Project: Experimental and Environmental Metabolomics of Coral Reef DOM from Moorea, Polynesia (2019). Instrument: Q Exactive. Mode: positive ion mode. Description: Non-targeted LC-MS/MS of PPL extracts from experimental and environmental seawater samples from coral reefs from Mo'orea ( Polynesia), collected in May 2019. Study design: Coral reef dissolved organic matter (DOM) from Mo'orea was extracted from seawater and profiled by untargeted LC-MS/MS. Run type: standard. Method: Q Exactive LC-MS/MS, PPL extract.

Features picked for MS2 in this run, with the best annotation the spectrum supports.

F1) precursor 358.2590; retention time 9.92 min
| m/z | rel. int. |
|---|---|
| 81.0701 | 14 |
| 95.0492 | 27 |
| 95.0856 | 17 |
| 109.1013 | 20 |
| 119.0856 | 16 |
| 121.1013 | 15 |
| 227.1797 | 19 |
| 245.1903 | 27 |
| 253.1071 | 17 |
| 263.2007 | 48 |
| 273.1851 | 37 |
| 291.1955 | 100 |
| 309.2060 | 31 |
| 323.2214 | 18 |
The ion is C19H36NO5+. Estimated probability 1.00.
Assigned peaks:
m/z 323.2214 C19H31O4+ loss of H2O + NH3
m/z 309.2060 C18H29O4+ loss of CH7NO
m/z 291.1955 C18H27O3+ loss of CH9NO2
m/z 273.1851 C18H25O2+ loss of CH11NO3
m/z 263.2007 C17H27O2+ loss of C2H9NO3
m/z 245.1903 C17H25O+
m/z 227.1797 C17H23+
m/z 121.1013 C9H13+
m/z 119.0856 C9H11+
m/z 109.1013 C8H13+
m/z 95.0856 C7H11+
m/z 95.0492 C6H7O+
m/z 81.0701 C6H9+

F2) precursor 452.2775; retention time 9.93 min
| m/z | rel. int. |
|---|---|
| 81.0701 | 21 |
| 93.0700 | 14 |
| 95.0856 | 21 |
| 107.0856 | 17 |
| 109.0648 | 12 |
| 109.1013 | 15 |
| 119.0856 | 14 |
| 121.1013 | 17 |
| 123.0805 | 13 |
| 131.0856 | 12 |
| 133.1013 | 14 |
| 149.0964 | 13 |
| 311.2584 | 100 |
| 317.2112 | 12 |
[M+H]+ of LPE 16:1, C21H42NO7P (rule-based lipid annotation). Double-bond position and branching are not determined.
Assigned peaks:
m/z 317.2112 C20H29O3+
m/z 311.2584 C19H35O3+
m/z 149.0964 C10H13O+
m/z 133.1013 C10H13+
m/z 131.0856 C10H11+
m/z 123.0805 C8H11O+
m/z 121.1013 C9H13+
m/z 119.0856 C9H11+
m/z 109.1013 C8H13+
m/z 109.0648 C7H9O+
m/z 107.0856 C8H11+
m/z 95.0856 C7H11+
m/z 93.0700 C7H9+
m/z 81.0701 C6H9+

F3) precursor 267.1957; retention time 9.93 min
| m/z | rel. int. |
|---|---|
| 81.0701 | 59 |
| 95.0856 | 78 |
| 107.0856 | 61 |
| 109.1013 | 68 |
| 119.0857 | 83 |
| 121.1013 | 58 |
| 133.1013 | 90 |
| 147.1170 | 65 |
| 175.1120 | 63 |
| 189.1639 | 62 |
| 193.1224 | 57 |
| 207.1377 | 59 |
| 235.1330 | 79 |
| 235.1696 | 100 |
The ion is C16H27O3+. Estimated probability 1.00.
Assigned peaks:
m/z 235.1696 C15H23O2+ loss of CH4O
m/z 207.1377 C13H19O2+ loss of C3H8O
m/z 193.1224 C12H17O2+ loss of C4H10O
m/z 189.1639 C14H21+ loss of C2H6O3
m/z 147.1170 C11H15+
m/z 133.1013 C10H13+
m/z 121.1013 C9H13+
m/z 119.0857 C9H11+
m/z 109.1013 C8H13+
m/z 107.0856 C8H11+
m/z 95.0856 C7H11+
m/z 81.0701 C6H9+

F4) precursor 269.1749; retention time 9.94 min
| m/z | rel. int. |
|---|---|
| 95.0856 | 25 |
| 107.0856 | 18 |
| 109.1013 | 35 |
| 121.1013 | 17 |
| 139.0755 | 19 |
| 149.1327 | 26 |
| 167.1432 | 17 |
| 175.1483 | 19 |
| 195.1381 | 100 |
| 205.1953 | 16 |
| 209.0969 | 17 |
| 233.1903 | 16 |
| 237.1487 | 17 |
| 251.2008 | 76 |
The ion is C15H25O4+. May be an in-source fragment. Estimated probability 0.99.
Assigned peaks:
m/z 237.1487 C14H21O3+ loss of CH4O
m/z 195.1381 C12H19O2+ loss of C3H6O2
m/z 175.1483 C13H19+ loss of C2H6O4
m/z 167.1432 C11H19O+
m/z 149.1327 C11H17+
m/z 139.0755 C8H11O2+
m/z 121.1013 C9H13+
m/z 109.1013 C8H13+
m/z 107.0856 C8H11+
m/z 95.0856 C7H11+

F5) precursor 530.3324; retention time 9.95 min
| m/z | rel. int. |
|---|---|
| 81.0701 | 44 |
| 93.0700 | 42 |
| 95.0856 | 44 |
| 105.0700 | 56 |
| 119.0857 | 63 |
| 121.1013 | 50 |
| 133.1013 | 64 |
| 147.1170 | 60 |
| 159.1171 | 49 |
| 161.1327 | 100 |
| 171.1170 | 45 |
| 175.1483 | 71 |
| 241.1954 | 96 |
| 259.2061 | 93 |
Ion C27H48NO9+, likely [M+NH4]+ of C27H44O9; structure open. Estimated probability 0.97.
Assigned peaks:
m/z 259.2061 C18H27O+
m/z 241.1954 C18H25+
m/z 175.1483 C13H19+
m/z 171.1170 C13H15+
m/z 161.1327 C12H17+
m/z 159.1171 C12H15+
m/z 147.1170 C11H15+
m/z 133.1013 C10H13+
m/z 121.1013 C9H13+
m/z 119.0857 C9H11+
m/z 105.0700 C8H9+
m/z 95.0856 C7H11+
m/z 93.0700 C7H9+
m/z 81.0701 C6H9+
